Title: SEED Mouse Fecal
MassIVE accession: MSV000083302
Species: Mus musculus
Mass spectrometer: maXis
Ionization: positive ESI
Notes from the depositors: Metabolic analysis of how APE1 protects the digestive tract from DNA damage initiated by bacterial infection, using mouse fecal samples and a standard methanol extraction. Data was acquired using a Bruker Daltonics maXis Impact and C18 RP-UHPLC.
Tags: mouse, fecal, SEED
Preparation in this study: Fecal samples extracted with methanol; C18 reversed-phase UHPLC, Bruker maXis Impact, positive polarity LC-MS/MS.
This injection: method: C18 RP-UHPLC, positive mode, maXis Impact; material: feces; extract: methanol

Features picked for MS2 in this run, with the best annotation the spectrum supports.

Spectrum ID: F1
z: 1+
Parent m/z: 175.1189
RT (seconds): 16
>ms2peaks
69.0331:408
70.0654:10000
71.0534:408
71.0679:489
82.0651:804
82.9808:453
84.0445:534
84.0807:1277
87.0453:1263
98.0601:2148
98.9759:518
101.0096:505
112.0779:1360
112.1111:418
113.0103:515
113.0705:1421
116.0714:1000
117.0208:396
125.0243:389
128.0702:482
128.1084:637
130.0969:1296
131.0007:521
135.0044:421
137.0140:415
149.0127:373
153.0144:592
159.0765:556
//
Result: The ion is C6H15N4O2+.
Ranked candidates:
  Arginine, NC(N)=NCCCC(N)C(=O)O as [M+H]+ (38%)
  2-amino-5-(iminomethylideneamino)pentanoic acid, N=C=NCCCC(N)C(=O)O as [M+NH4]+ (5%)
  not listed (57%)
Peaks:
  69.0331: C4H5O+
  70.0654: C4H8N+
  82.0651: C5H8N+
  84.0445: C4H6NO+
  84.0807: C5H10N+
  87.0453: C4H7O2+
  98.0601: C5H8NO+
  113.0705: C5H9N2O+
  116.0714: C5H10NO2+
  130.0969: C5H12N3O+

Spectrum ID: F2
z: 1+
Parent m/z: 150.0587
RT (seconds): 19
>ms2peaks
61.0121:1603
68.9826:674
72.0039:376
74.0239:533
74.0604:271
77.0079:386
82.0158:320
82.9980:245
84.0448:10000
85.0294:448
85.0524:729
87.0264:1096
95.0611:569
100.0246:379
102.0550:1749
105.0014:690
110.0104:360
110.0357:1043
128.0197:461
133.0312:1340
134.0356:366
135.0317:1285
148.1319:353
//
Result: The ion is C5H12NO2S+.
Peaks:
  61.0121: C2H5S+
  74.0239: C2H4NO2+
  84.0448: C4H6NO+
  85.0294: C4H5O2+
  87.0264: C4H7S+
  102.0550: C4H8NO2+
  105.0014: C3H5O2S+
  133.0312: C5H9O2S+

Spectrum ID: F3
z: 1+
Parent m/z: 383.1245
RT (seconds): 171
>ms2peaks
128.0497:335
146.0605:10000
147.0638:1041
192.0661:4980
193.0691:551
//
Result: The ion is C20H19N2O6+.
Ranked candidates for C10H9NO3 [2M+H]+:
  5-hydroxyindole-3-acetic acid, O=C(O)Cc1c[nH]c2ccc(O)cc12 (30%)
  (2-oxo-2,3-dihydro-1H-indol-3-yl)acetic acid, O=C(O)CC1C(O)=Nc2ccccc21 (12%)
  not listed (58%)
Peaks:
  146.0605: C9H8NO+
  192.0661: C10H10NO3+

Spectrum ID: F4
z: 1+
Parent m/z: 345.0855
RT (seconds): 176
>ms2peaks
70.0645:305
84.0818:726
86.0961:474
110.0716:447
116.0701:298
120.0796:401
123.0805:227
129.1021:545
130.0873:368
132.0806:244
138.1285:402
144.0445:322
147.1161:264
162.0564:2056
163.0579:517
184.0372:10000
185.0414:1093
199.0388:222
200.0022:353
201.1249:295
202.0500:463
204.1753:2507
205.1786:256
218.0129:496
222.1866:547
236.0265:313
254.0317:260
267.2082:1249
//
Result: The ion is C18H14N2NaO4+. This ion alone may not settle the call.
Peaks:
  162.0564: C9H8NO2+
  184.0372: C9H7NNaO2+
  202.0500: C11H8NO3+

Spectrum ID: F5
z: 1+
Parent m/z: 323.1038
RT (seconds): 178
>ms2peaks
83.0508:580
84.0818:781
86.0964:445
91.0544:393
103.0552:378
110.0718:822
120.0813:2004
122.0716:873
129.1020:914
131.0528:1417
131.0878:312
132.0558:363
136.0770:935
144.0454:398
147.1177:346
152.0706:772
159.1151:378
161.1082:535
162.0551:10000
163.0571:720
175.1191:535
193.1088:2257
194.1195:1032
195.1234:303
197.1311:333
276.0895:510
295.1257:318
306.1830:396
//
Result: The ion is C18H15N2O4+.
Peaks:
  83.0508: C5H7O+
  120.0813: C8H10N+
  136.0770: C8H10NO+
  152.0706: C8H10NO2+
  162.0551: C9H8NO2+

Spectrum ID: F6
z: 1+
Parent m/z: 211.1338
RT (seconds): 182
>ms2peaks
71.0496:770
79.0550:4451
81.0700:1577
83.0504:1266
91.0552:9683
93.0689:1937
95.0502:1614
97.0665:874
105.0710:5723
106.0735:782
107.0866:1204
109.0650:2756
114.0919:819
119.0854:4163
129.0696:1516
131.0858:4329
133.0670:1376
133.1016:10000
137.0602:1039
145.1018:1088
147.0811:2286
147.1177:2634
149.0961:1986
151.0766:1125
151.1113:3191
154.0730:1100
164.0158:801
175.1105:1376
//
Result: Ion C12H19O3+, likely [M+H]+ of C12H18O3; structure open.
Ranked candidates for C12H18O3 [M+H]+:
  Jasmonic acid, CCC=CCC1C(=O)CCC1CC(=O)O (16%)
  not listed (84%)
Peaks:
  71.0496: C4H7O+
  79.0550: C6H7+
  81.0700: C6H9+
  83.0504: C5H7O+
  91.0552: C7H7+
  93.0689: C7H9+
  95.0502: C6H7O+
  105.0710: C8H9+
  107.0866: C8H11+
  109.0650: C7H9O+
  119.0854: C9H11+
  129.0696: C10H9+
  131.0858: C10H11+
  133.1016: C10H13+
  137.0602: C8H9O2+
  145.1018: C11H13+
  147.0811: C10H11O+
  147.1177: C11H15+
  149.0961: C10H13O+
  151.0766: C9H11O2+
  151.1113: C10H15O+
  175.1105: C12H15O+

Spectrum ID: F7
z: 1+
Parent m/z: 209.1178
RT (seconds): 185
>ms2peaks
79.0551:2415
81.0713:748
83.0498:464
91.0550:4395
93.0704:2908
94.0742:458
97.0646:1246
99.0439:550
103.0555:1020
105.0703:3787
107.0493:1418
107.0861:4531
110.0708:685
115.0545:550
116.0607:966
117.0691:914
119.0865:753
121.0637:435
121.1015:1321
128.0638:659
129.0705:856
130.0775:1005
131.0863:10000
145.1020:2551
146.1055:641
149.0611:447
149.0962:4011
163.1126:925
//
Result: The ion is C12H17O3+.
Peaks:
  79.0551: C6H7+
  81.0713: C6H9+
  83.0498: C5H7O+
  91.0550: C7H7+
  93.0704: C7H9+
  97.0646: C6H9O+
  99.0439: C5H7O2+
  103.0555: C8H7+
  105.0703: C8H9+
  107.0493: C7H7O+
  107.0861: C8H11+
  115.0545: C9H7+
  117.0691: C9H9+
  119.0865: C9H11+
  121.0637: C8H9O+
  121.1015: C9H13+
  129.0705: C10H9+
  131.0863: C10H11+
  145.1020: C11H13+
  149.0611: C9H9O2+
  149.0962: C10H13O+
  163.1126: C11H15O+

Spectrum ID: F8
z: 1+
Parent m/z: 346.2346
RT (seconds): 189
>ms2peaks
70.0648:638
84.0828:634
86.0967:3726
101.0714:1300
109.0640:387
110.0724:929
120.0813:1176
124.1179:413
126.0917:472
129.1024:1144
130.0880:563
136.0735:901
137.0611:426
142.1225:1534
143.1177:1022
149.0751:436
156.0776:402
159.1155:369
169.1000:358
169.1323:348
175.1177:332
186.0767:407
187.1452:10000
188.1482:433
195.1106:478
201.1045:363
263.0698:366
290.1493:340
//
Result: Ion C16H32N3O5+, likely [M+H]+ of C16H31N3O5; structure open.
Ranked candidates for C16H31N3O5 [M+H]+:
  Thr-Ile-Leu, CCC(C)C(NC(=O)C(N)C(C)O)C(=O)NC(CC(C)C)C(=O)O (10%)
  Thr-Ile-Ile, CCC(C)C(NC(=O)C(NC(=O)C(N)C(C)O)C(C)CC)C(=O)O (8%)
  Thr-Leu-Ile, CCC(C)C(NC(=O)C(CC(C)C)NC(=O)C(N)C(C)O)C(=O)O (5%)
  Thr-Leu-Leu, CC(C)CC(NC(=O)C(CC(C)C)NC(=O)C(N)C(C)O)C(=O)O (4%)
  not listed (73%)
Peaks:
  70.0648: C4H8N+
  86.0967: C5H12N+
  101.0714: C4H9N2O+
  110.0724: C5H8N3+
  120.0813: C8H10N+
  126.0917: C7H12NO+
  129.1024: C6H13N2O+
  130.0880: C6H12NO2+
  137.0611: C8H9O2+
  142.1225: C8H16NO+
  143.1177: C7H15N2O+
  156.0776: C6H10N3O2+
  186.0767: C8H12NO4+
  187.1452: C9H19N2O2+
